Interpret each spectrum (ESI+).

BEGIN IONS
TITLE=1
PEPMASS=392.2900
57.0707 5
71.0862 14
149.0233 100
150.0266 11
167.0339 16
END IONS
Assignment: Not annotated. RT = 243 s

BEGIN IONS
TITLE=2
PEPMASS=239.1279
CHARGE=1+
57.0708 2
59.0500 26 C3H7O+
69.0706 2
81.0705 4
83.0862 3
89.0603 10 C4H9O2+
91.0548 34 C7H7+
95.0861 5 C7H11+
97.1018 2
105.0339 41 C7H5O+
109.1016 4 C8H13+
117.0913 3
119.0858 4
123.0443 2
123.0807 3
123.1171 3
133.0860 7 C6H13O3+
149.0123 2
149.0599 6 C9H9O2+ loss of C4H10O2
163.0754 100 C10H11O2+ loss of C3H8O2
164.0788 3
164.9847 2
177.9925 6
183.1020 2
195.1230 5
203.1796 3
221.1175 3
221.1538 2
END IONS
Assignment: Ion C13H19O4+, likely [M+H]+ of C13H18O4; structure open. Likely class: Benzene and substituted derivatives. Confidence 1.00. RT = 154 s

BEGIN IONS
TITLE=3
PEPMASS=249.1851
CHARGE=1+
118.0780 17 C9H10+•
133.1013 4 C10H13+
150.0676 16 C9H10O2+•
160.1247 12 C12H16+•
161.0961 100 C11H13O+ loss of C5H12O
162.0994 3
176.1196 21 C12H16O+•
249.1848 11 precursor
END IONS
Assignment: The ion is C16H25O2+. Confidence 0.98. RT = 82 s

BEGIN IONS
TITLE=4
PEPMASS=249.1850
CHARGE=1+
118.0780 16 C9H10+•
133.1013 4
150.0676 15 C9H10O2+•
160.1248 12 C12H16+•
161.0961 100 C11H13O+ loss of C5H12O
162.0995 3
176.1197 20 C12H16O+•
249.1850 12 precursor
END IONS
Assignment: The ion is C16H25O2+. Confidence 0.98. RT = 114 s

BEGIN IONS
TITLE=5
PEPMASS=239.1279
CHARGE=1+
57.0707 2
59.0499 24 C3H7O+
81.0705 3
83.0861 2
89.0603 10 C4H9O2+
91.0547 35 C7H7+
95.0861 4 C7H11+
105.0339 39 C7H5O+
109.1015 3
117.0914 3
119.0858 3
123.0807 2
123.1171 2
133.0860 6 C6H13O3+
149.0598 5 C9H9O2+ loss of C4H10O2
163.0753 100 C10H11O2+ loss of C3H8O2
164.0787 4
164.9847 2
177.9924 7
183.1017 2
195.1228 5
221.0843 2
221.1897 2
END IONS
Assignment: Ion C13H19O4+, likely [M+H]+ of C13H18O4; structure open. Likely class: Benzene and substituted derivatives. Confidence 1.00. RT = 122 s

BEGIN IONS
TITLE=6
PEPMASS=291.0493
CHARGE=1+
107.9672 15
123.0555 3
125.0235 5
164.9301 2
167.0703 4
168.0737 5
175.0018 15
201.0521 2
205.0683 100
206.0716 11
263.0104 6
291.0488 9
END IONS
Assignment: No annotation. RT = 213 s

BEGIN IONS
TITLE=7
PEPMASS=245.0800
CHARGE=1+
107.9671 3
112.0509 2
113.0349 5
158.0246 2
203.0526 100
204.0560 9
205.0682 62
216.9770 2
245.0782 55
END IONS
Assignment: Unassigned. RT = 208 s

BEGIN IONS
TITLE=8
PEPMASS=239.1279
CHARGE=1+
57.0707 3
59.0500 27 C3H7O+
81.0705 3
83.0862 2
89.0603 9 C4H9O2+
91.0548 33 C7H7+
95.0861 4
105.0339 41 C7H5O+
109.1016 4
117.0914 4
119.0858 3
123.0807 3
123.1171 2
133.0860 6 C6H13O3+
149.0597 5 C9H9O2+ loss of C4H10O2
163.0754 100 C10H11O2+ loss of C3H8O2
164.0788 4
164.9847 3
177.9924 8
183.1017 3
195.1229 4
221.1174 2
221.1901 2
END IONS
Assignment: Ion C13H19O4+, likely [M+H]+ of C13H18O4; structure open. Likely class: Benzene and substituted derivatives. Confidence 1.00. RT = 138 s

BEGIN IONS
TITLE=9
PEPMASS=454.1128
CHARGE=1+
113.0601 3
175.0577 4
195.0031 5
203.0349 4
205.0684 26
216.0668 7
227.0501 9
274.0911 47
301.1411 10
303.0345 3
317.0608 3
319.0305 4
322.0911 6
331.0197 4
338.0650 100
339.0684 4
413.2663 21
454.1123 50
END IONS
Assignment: Not annotated. RT = 194 s

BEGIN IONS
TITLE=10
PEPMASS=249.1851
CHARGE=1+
118.0780 17 C9H10+•
133.1012 4
150.0675 15 C9H10O2+•
160.1247 12 C12H16+•
161.0960 100 C11H13O+ loss of C5H12O
162.0994 2
176.1196 20 C12H16O+•
249.1848 12 precursor
END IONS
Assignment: The ion is C16H25O2+. Confidence 0.98. RT = 66 s

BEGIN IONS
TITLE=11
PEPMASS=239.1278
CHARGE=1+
57.0707 3
59.0499 26 C3H7O+
81.0705 3
83.0861 3
89.0602 9 C4H9O2+
91.0547 35 C7H7+
95.0860 5 C7H11+
97.1016 2
105.0338 45 C7H5O+
109.1015 4 C8H13+
117.0912 3
119.0857 4
123.0806 2
123.1170 3
133.0860 6 C6H13O3+
149.0597 6 C9H9O2+ loss of C4H10O2
163.0753 100 C10H11O2+ loss of C3H8O2
164.0786 4
164.9843 2
177.9922 7
183.1016 3
195.1226 4
203.1792 2
221.0846 2
221.1172 2
221.1534 2
END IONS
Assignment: Ion C13H19O4+, likely [M+H]+ of C13H18O4; structure open. Likely class: Benzene and substituted derivatives. Confidence 1.00. RT = 106 s

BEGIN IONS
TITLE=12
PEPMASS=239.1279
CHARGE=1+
57.0708 2
59.0500 24 C3H7O+
81.0705 3
83.0861 3
89.0603 10 C4H9O2+
91.0548 31 C7H7+
95.0860 5 C7H11+
105.0339 41 C7H5O+
109.1016 4
117.0913 3
119.0859 3
123.0807 2
123.1171 2
133.0860 6 C6H13O3+
149.0598 5 C9H9O2+ loss of C4H10O2
163.0754 100 C10H11O2+ loss of C3H8O2
164.0787 4
164.9847 2
177.9924 6
183.1018 2
195.1229 5
203.1794 3
221.1171 3
221.1898 2
END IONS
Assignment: Ion C13H19O4+, likely [M+H]+ of C13H18O4; structure open. Likely class: Benzene and substituted derivatives. Confidence 1.00. RT = 90 s

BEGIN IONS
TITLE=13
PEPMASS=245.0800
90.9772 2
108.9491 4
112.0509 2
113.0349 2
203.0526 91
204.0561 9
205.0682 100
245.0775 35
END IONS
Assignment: No annotation. RT = 191 s

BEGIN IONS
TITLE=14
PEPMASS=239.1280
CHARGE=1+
57.0707 2
59.0499 25 C3H7O+
81.0705 3
89.0603 10 C4H9O2+
91.0547 32 C7H7+
95.0860 4 C7H11+
105.0338 40 C7H5O+
109.1015 3
117.0913 3
119.0858 3
123.0807 2
133.0860 6 C6H13O3+
149.0598 6 C9H9O2+ loss of C4H10O2
163.0753 100 C10H11O2+ loss of C3H8O2
163.9765 2
164.0787 4
164.9848 3
177.9923 9
183.1016 2
195.1229 3
221.1173 2
END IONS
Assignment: Ion C13H19O4+, likely [M+H]+ of C13H18O4; structure open. Confidence 1.00. RT = 74 s

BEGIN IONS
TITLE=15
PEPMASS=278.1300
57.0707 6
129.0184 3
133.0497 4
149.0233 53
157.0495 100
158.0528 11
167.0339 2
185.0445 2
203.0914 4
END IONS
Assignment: Unknown. RT = 110 s

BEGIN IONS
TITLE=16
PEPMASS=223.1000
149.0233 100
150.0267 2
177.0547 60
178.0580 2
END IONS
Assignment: Unassigned. RT = 234 s

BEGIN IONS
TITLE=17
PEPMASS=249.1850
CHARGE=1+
118.0780 17 C9H10+•
133.1013 4 C10H13+
150.0676 15 C9H10O2+•
160.1247 12 C12H16+•
161.0961 100 C11H13O+ loss of C5H12O
162.0995 3
176.1197 21 C12H16O+•
249.1849 12 precursor
END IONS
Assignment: The ion is C16H25O2+. Confidence 0.98. RT = 129 s

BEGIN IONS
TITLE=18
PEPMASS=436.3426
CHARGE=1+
57.0707 9 C4H9+
71.0863 17 C5H11+
98.9847 10
149.0234 100 C8H5O3+
150.0269 5
157.0837 12
167.0339 27 C8H7O4+
301.1416 2
END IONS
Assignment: Ion C26H46NO4+, likely [M+NH4]+ of C26H42O4; structure open. Likely class: Benzene and substituted derivatives. Confidence 0.90. RT = 118 s.
Structure candidates for C26H42O4 [M+NH4]+, most likely first: Dinonyl phthalate, CCCCCCCCCOC(=O)c1ccccc1C(=O)OCCCCCCCCC: 11% | Octyl decyl phthalate, CCCCCCCCCCOC(=O)c1ccccc1C(=O)OCCCCCCCC: 5% | 1-O-heptyl 2-O-undecyl benzene-1,2-dicarboxylate, CCCCCCCCCCCOC(=O)c1ccccc1C(=O)OCCCCCCC: 4% | bis(2-ethylheptyl) benzene-1,2-dicarboxylate, CCCCCC(CC)COC(=O)c1ccccc1C(=O)OCC(CC)CCCCC: 3% | not listed: 77%

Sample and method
Sample origin: Aspergillus nidulans
Instrument: Q Exactive
Preparation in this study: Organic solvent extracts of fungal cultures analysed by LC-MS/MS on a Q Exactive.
Genotype: rpdA knockdown
Extract: organic solvent extract
Strain: FGSC A4
Dataset: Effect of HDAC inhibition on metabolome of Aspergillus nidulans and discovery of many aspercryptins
